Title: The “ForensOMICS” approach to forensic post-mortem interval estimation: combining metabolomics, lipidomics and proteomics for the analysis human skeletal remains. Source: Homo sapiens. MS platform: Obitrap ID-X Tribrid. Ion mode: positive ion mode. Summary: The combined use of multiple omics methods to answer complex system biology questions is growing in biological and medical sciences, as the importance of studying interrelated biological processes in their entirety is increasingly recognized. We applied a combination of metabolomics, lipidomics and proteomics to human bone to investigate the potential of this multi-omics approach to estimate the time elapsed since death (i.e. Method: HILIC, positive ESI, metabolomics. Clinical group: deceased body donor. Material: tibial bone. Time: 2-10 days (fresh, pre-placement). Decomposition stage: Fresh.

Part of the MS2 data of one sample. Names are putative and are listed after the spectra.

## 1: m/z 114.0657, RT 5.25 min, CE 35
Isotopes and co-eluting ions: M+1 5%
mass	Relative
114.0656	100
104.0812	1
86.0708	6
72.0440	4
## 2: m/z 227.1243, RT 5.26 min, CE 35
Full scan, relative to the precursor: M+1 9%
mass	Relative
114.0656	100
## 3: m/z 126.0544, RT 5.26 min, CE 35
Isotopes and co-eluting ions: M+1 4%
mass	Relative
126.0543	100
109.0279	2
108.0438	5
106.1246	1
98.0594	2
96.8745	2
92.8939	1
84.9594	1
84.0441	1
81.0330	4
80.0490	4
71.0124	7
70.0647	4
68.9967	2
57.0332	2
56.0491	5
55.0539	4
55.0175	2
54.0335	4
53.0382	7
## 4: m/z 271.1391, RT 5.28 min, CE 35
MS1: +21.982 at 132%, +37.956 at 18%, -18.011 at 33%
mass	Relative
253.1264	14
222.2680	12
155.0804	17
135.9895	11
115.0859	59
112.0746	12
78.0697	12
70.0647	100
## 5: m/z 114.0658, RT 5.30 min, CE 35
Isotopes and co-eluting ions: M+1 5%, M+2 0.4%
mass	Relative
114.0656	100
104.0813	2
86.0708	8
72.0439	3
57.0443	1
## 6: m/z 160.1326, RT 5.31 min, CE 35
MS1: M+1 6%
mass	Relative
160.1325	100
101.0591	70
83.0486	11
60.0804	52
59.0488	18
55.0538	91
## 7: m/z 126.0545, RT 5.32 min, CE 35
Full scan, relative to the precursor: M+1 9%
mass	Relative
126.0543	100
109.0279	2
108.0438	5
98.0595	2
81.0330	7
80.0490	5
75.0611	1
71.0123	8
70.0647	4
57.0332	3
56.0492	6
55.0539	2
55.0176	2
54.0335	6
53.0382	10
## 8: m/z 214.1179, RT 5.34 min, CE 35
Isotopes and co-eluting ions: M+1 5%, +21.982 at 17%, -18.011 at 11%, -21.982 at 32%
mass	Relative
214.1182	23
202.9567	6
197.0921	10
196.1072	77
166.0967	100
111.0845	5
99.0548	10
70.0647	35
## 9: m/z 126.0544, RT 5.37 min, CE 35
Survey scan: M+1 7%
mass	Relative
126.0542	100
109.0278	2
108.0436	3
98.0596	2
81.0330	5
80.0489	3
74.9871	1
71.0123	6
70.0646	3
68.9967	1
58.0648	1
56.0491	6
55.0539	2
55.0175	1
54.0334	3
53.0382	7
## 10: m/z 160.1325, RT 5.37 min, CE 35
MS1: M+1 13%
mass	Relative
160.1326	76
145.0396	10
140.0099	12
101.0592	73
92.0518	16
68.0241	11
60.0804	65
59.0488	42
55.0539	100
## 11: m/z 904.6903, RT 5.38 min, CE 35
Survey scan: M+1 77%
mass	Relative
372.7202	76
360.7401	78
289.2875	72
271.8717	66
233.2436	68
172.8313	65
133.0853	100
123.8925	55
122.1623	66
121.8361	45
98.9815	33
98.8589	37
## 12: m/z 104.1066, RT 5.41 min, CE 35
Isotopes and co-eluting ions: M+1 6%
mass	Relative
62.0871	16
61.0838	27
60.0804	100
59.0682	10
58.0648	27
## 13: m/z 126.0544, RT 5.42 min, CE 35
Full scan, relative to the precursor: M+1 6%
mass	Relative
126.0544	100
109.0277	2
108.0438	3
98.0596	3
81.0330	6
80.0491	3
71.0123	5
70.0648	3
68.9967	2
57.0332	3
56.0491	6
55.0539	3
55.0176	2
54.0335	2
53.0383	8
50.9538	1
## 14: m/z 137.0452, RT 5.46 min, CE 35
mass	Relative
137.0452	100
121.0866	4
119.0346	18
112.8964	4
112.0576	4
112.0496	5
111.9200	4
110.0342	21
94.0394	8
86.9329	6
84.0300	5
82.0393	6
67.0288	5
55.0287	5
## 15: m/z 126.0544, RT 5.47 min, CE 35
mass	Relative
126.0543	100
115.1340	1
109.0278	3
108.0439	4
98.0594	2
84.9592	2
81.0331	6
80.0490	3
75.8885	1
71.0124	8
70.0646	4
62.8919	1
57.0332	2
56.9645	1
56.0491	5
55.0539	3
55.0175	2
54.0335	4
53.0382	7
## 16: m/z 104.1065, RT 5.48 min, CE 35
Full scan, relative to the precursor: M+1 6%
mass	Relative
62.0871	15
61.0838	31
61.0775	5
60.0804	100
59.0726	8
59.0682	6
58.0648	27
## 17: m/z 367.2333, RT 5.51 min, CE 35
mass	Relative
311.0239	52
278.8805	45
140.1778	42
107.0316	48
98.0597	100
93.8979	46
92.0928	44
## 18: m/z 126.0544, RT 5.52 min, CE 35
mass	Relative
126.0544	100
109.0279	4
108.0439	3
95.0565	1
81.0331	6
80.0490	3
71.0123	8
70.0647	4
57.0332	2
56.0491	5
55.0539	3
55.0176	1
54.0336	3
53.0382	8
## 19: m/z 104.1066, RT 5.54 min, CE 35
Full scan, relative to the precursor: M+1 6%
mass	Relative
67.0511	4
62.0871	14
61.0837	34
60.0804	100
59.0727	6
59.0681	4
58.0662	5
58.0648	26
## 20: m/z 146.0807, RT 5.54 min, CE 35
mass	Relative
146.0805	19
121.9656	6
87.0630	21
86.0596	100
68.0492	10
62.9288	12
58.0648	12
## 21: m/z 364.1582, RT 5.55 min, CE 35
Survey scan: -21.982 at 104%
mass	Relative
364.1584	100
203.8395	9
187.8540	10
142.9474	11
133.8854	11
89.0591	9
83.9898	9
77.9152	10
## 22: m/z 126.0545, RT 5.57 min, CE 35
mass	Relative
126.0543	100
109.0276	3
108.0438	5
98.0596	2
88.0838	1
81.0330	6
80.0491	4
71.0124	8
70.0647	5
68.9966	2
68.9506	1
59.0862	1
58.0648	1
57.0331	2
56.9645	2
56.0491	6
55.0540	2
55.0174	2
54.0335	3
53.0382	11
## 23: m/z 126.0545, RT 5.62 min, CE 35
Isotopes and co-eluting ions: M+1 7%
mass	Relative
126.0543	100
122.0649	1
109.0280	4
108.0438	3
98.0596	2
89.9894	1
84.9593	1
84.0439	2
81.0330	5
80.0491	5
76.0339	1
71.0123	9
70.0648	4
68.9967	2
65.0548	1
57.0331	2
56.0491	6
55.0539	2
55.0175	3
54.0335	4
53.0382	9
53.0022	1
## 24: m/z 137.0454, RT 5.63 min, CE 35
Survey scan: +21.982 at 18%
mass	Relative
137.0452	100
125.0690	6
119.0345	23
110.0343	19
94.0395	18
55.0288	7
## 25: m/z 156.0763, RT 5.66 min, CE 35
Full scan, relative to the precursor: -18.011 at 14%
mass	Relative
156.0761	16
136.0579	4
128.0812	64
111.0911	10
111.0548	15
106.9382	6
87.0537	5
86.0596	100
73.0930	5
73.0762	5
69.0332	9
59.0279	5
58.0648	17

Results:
1 (114.0657): Composition C4H8N3O+; not identified further. May be an in-source fragment. (p = 1.00).
Assigned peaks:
- 72.0440 C3H6NO+ loss of CH2N2
- 86.0708 C3H8N3+ loss of CO
- 114.0656 precursor
2 (227.1243): Composition C8H15N6O2+; not identified further. (p = 0.99).
Assigned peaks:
- 114.0656 C4H8N3O+ loss of C4H7N3O
3 (126.0544): C6H8NO2+; most likely C6H7NO2 as [M+H]+. No structure assigned.
Assigned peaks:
- 53.0382 C4H5+ loss of C2H3NO2
- 54.0335 C3H4N+ loss of C3H4O2
- 55.0175 C3H3O+ loss of C3H5NO
- 55.0539 C4H7+ loss of C2HNO2
- 56.0491 C3H6N+ loss of C3H2O2
- 57.0332 C3H5O+ loss of C3H3NO
- 68.9967 C3HO2+ loss of C3H7N
- 70.0647 C4H8N+ loss of C2O2
- 71.0124 C3H3O2+ loss of C3H5N
- 80.0490 C5H6N+ loss of CH2O2
- 81.0330 C5H5O+ loss of CH3NO
- 84.0441 C4H6NO+ loss of C2H2O
- 98.0594 C5H8NO+ loss of CO
- 108.0438 C6H6NO+ loss of H2O
- 109.0279 C6H5O2+ loss of NH3
- 126.0543 precursor
Ranked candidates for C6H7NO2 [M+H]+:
- 2-methyl-4H-1,4-oxazepin-5-one, CC1=CNC(=O)C=CO1 0.06
- Cc1occc(=O)c1N (in silico) 0.04
- Cc1c(N)occc1=O (in silico) 0.03
- other 0.87
4 (271.1391): C11H19N4O4+; most likely C11H18N4O4 as [M+H]+. No structure assigned. (p = 0.95).
Assigned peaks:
- 70.0647 C4H8N+
- 112.0746 C6H10NO+ loss of C5H9N3O3
- 115.0859 C5H11N2O+ loss of C6H8N2O3
- 155.0804 C7H11N2O2+ loss of C4H8N2O2
Ranked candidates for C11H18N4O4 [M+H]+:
- CC(=O)NCC(=O)NCC(=O)N1CCCC1C(N)=O (in silico) 0.19
- other 0.81
5 (114.0658): Composition C4H8N3O+; not identified further. May be an in-source fragment.
Assigned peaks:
- 57.0443 C2H5N2+ loss of C2H3NO
- 72.0439 C3H6NO+ loss of CH2N2
- 86.0708 C3H8N3+ loss of CO
- 114.0656 precursor
6 (160.1326): Composition C8H18NO2+; not identified further. May be an in-source fragment. (p = 1.00).
Assigned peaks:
- 55.0538 C4H7+ loss of C4H11NO2
- 59.0488 C3H7O+ loss of C5H11NO
- 60.0804 C3H10N+ loss of C5H8O2
- 83.0486 C5H7O+ loss of C3H11NO
- 101.0591 C5H9O2+ loss of C3H9N
- 160.1325 precursor
7 (126.0545): C6H8NO2+; most likely C6H7NO2 as [M+H]+. No structure assigned. (p = 0.99).
Assigned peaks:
- 53.0382 C4H5+ loss of C2H3NO2
- 54.0335 C3H4N+ loss of C3H4O2
- 55.0176 C3H3O+ loss of C3H5NO
- 55.0539 C4H7+ loss of C2HNO2
- 56.0492 C3H6N+ loss of C3H2O2
- 57.0332 C3H5O+ loss of C3H3NO
- 70.0647 C4H8N+ loss of C2O2
- 71.0123 C3H3O2+ loss of C3H5N
- 80.0490 C5H6N+ loss of CH2O2
- 81.0330 C5H5O+ loss of CH3NO
- 98.0595 C5H8NO+ loss of CO
- 108.0438 C6H6NO+ loss of H2O
- 109.0279 C6H5O2+ loss of NH3
- 126.0543 precursor
Ranked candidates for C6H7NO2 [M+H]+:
- 2-methyl-4H-1,4-oxazepin-5-one, CC1=CNC(=O)C=CO1 0.06
- Cc1occc(=O)c1N (in silico) 0.04
- Cc1c(N)occc1=O (in silico) 0.03
- other 0.87
8 (214.1179): C9H16N3O3+; most likely C9H15N3O3 as [M+H]+. No structure assigned. (p = 0.74).
Assigned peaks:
- 70.0647 C4H8N+ loss of C5H8N2O3
- 99.0548 C4H7N2O+ loss of C5H9NO2
- 166.0967 C8H12N3O+ loss of CH4O2
- 196.1072 C9H14N3O2+ loss of H2O
- 214.1182 precursor
9 (126.0544): C6H8NO2+; most likely C6H7NO2 as [M+H]+. No structure assigned. (p = 0.99).
Assigned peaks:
- 53.0382 C4H5+ loss of C2H3NO2
- 54.0334 C3H4N+ loss of C3H4O2
- 55.0175 C3H3O+ loss of C3H5NO
- 55.0539 C4H7+ loss of C2HNO2
- 56.0491 C3H6N+ loss of C3H2O2
- 68.9967 C3HO2+ loss of C3H7N
- 70.0646 C4H8N+ loss of C2O2
- 71.0123 C3H3O2+ loss of C3H5N
- 80.0489 C5H6N+ loss of CH2O2
- 81.0330 C5H5O+ loss of CH3NO
- 98.0596 C5H8NO+ loss of CO
- 108.0436 C6H6NO+ loss of H2O
- 109.0278 C6H5O2+ loss of NH3
- 126.0542 precursor
Ranked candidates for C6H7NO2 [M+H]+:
- 2-methyl-4H-1,4-oxazepin-5-one, CC1=CNC(=O)C=CO1 0.06
- Cc1occc(=O)c1N (in silico) 0.04
- Cc1c(N)occc1=O (in silico) 0.03
- other 0.87
10 (160.1325): Composition C8H18NO2+; not identified further. May be an in-source fragment. (p = 1.00).
Assigned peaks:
- 55.0539 C4H7+ loss of C4H11NO2
- 59.0488 C3H7O+ loss of C5H11NO
- 60.0804 C3H10N+ loss of C5H8O2
- 101.0592 C5H9O2+ loss of C3H9N
- 160.1326 precursor
11 (904.6903): Unassigned.
12 (104.1066): Choline, C[N+](C)(C)CCO; C5H14NO, [M]+. No standard was run. Class: Organonitrogen compounds. (p = 0.94).
Assigned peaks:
- 58.0648 C3H8N+ dimethyliminium
- 60.0804 C3H10N+ protonated trimethylamine
Ranked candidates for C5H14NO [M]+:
- Choline, C[N+](C)(C)CCO 0.94
- other 0.06
13 (126.0544): C6H8NO2+; most likely C6H7NO2 as [M+H]+. No structure assigned. (p = 0.99).
Assigned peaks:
- 53.0383 C4H5+ loss of C2H3NO2
- 54.0335 C3H4N+ loss of C3H4O2
- 55.0176 C3H3O+ loss of C3H5NO
- 55.0539 C4H7+ loss of C2HNO2
- 56.0491 C3H6N+ loss of C3H2O2
- 57.0332 C3H5O+ loss of C3H3NO
- 68.9967 C3HO2+ loss of C3H7N
- 70.0648 C4H8N+ loss of C2O2
- 71.0123 C3H3O2+ loss of C3H5N
- 80.0491 C5H6N+ loss of CH2O2
- 81.0330 C5H5O+ loss of CH3NO
- 98.0596 C5H8NO+ loss of CO
- 108.0438 C6H6NO+ loss of H2O
- 109.0277 C6H5O2+ loss of NH3
- 126.0544 precursor
Ranked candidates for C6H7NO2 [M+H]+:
- 2-methyl-4H-1,4-oxazepin-5-one, CC1=CNC(=O)C=CO1 0.06
- Cc1occc(=O)c1N (in silico) 0.04
- Cc1c(N)occc1=O (in silico) 0.03
- other 0.87
14 (137.0452): C5H5N4O+; most likely C5H4N4O as [M+H]+. No structure assigned. (p = 1.00).
Assigned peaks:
- 55.0287 C2H3N2+ loss of C3H2N2O
- 67.0288 C3H3N2+ loss of C2H2N2O
- 82.0393 C3H4N3+ loss of C2HNO
- 94.0394 C4H4N3+ loss of HNCO
- 110.0342 C4H4N3O+ loss of HCN
- 119.0346 C5H3N4+ loss of H2O
- 137.0452 precursor
15 (126.0544): C6H8NO2+; most likely C6H7NO2 as [M+H]+. No structure assigned.
Assigned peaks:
- 53.0382 C4H5+ loss of C2H3NO2
- 54.0335 C3H4N+ loss of C3H4O2
- 55.0175 C3H3O+ loss of C3H5NO
- 55.0539 C4H7+ loss of C2HNO2
- 56.0491 C3H6N+ loss of C3H2O2
- 57.0332 C3H5O+ loss of C3H3NO
- 70.0646 C4H8N+ loss of C2O2
- 71.0124 C3H3O2+ loss of C3H5N
- 80.0490 C5H6N+ loss of CH2O2
- 81.0331 C5H5O+ loss of CH3NO
- 98.0594 C5H8NO+ loss of CO
- 108.0439 C6H6NO+ loss of H2O
- 109.0278 C6H5O2+ loss of NH3
- 126.0543 precursor
Ranked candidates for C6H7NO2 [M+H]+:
- 2-methyl-4H-1,4-oxazepin-5-one, CC1=CNC(=O)C=CO1 0.06
- Cc1occc(=O)c1N (in silico) 0.04
- Cc1c(N)occc1=O (in silico) 0.03
- other 0.87
16 (104.1065): Choline, C[N+](C)(C)CCO; C5H14NO, [M]+. No standard was run. Class: Organonitrogen compounds.
Assigned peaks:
- 58.0648 C3H8N+ dimethyliminium
- 60.0804 C3H10N+ protonated trimethylamine
Ranked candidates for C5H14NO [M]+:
- Choline, C[N+](C)(C)CCO 0.94
- other 0.06
17 (367.2333): No confident match or formula.
18 (126.0544): C6H8NO2+; most likely C6H7NO2 as [M+H]+. No structure assigned.
Assigned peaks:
- 53.0382 C4H5+ loss of C2H3NO2
- 54.0336 C3H4N+ loss of C3H4O2
- 55.0176 C3H3O+ loss of C3H5NO
- 55.0539 C4H7+ loss of C2HNO2
- 56.0491 C3H6N+ loss of C3H2O2
- 57.0332 C3H5O+ loss of C3H3NO
- 70.0647 C4H8N+ loss of C2O2
- 71.0123 C3H3O2+ loss of C3H5N
- 80.0490 C5H6N+ loss of CH2O2
- 81.0331 C5H5O+ loss of CH3NO
- 108.0439 C6H6NO+ loss of H2O
- 109.0279 C6H5O2+ loss of NH3
- 126.0544 precursor
Ranked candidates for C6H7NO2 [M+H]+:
- 2-methyl-4H-1,4-oxazepin-5-one, CC1=CNC(=O)C=CO1 0.06
- Cc1occc(=O)c1N (in silico) 0.04
- Cc1c(N)occc1=O (in silico) 0.03
- other 0.87
19 (104.1066): Choline, C[N+](C)(C)CCO; C5H14NO, [M]+. No standard was run. Class: Organonitrogen compounds. (p = 0.94).
Assigned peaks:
- 58.0648 C3H8N+ dimethyliminium
- 60.0804 C3H10N+ protonated trimethylamine
Ranked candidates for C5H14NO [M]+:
- Choline, C[N+](C)(C)CCO 0.94
- other 0.06
20 (146.0807): C6H12NO3+; most likely C6H11NO3 as [M+H]+. No structure assigned. (p = 0.96).
Assigned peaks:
- 58.0648 C3H8N+ loss of C3H4O3
- 68.0492 C4H6N+ loss of C2H6O3
- 86.0596 C4H8NO+ loss of C2H4O2
- 146.0805 precursor
Ranked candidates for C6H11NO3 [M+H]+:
- COC(=O)C1CC(O)CN1 0.43
- other 0.57
21 (364.1582): Not annotated.
22 (126.0545): C6H8NO2+; most likely C6H7NO2 as [M+H]+. No structure assigned.
Assigned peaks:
- 53.0382 C4H5+ loss of C2H3NO2
- 54.0335 C3H4N+ loss of C3H4O2
- 55.0174 C3H3O+ loss of C3H5NO
- 55.0540 C4H7+ loss of C2HNO2
- 56.0491 C3H6N+ loss of C3H2O2
- 57.0331 C3H5O+ loss of C3H3NO
- 68.9966 C3HO2+ loss of C3H7N
- 70.0647 C4H8N+ loss of C2O2
- 71.0124 C3H3O2+ loss of C3H5N
- 80.0491 C5H6N+ loss of CH2O2
- 81.0330 C5H5O+ loss of CH3NO
- 98.0596 C5H8NO+ loss of CO
- 108.0438 C6H6NO+ loss of H2O
- 109.0276 C6H5O2+ loss of NH3
- 126.0543 precursor
Ranked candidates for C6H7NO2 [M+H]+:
- 2-methyl-4H-1,4-oxazepin-5-one, CC1=CNC(=O)C=CO1 0.06
- Cc1occc(=O)c1N (in silico) 0.04
- Cc1c(N)occc1=O (in silico) 0.03
- other 0.87
23 (126.0545): C6H8NO2+; most likely C6H7NO2 as [M+H]+. No structure assigned.
Assigned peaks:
- 53.0022 C3HO+ loss of C3H7NO
- 53.0382 C4H5+ loss of C2H3NO2
- 54.0335 C3H4N+ loss of C3H4O2
- 55.0175 C3H3O+ loss of C3H5NO
- 55.0539 C4H7+ loss of C2HNO2
- 56.0491 C3H6N+ loss of C3H2O2
- 57.0331 C3H5O+ loss of C3H3NO
- 68.9967 C3HO2+ loss of C3H7N
- 70.0648 C4H8N+ loss of C2O2
- 71.0123 C3H3O2+ loss of C3H5N
- 80.0491 C5H6N+ loss of CH2O2
- 81.0330 C5H5O+ loss of CH3NO
- 84.0439 C4H6NO+ loss of C2H2O
- 98.0596 C5H8NO+ loss of CO
- 108.0438 C6H6NO+ loss of H2O
- 109.0280 C6H5O2+ loss of NH3
- 126.0543 precursor
Ranked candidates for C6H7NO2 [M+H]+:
- 2-methyl-4H-1,4-oxazepin-5-one, CC1=CNC(=O)C=CO1 0.06
- Cc1occc(=O)c1N (in silico) 0.04
- Cc1c(N)occc1=O (in silico) 0.03
- other 0.87
24 (137.0454): C5H5N4O+; most likely C5H4N4O as [M+H]+. No structure assigned. (p = 0.92).
Assigned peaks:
- 55.0288 C2H3N2+ loss of C3H2N2O
- 94.0395 C4H4N3+ loss of HNCO
- 110.0343 C4H4N3O+ loss of HCN
- 119.0345 C5H3N4+ loss of H2O
- 137.0452 precursor
Ranked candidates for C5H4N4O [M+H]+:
- Hypoxanthine, Oc1ncnc2nc[nH]c12 0.39
- Allopurinol, Oc1ncnc2n[nH]cc12 0.12
- 2-Hydroxypurine, O=c1ncc2[nH]cnc2[nH]1 0.06
- other 0.43
25 (156.0763): Composition C6H10N3O2+; not identified further. (p = 1.00).
Assigned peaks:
- 58.0648 C3H8N+ loss of C3H2N2O2
- 69.0332 C4H5O+ loss of C2H5N3O
- 73.0762 C3H9N2+ loss of C3HNO2
- 86.0596 C4H8NO+ loss of C2H2N2O
- 111.0548 C5H7N2O+ loss of CH3NO
- 128.0812 C5H10N3O+ loss of CO
- 156.0761 precursor
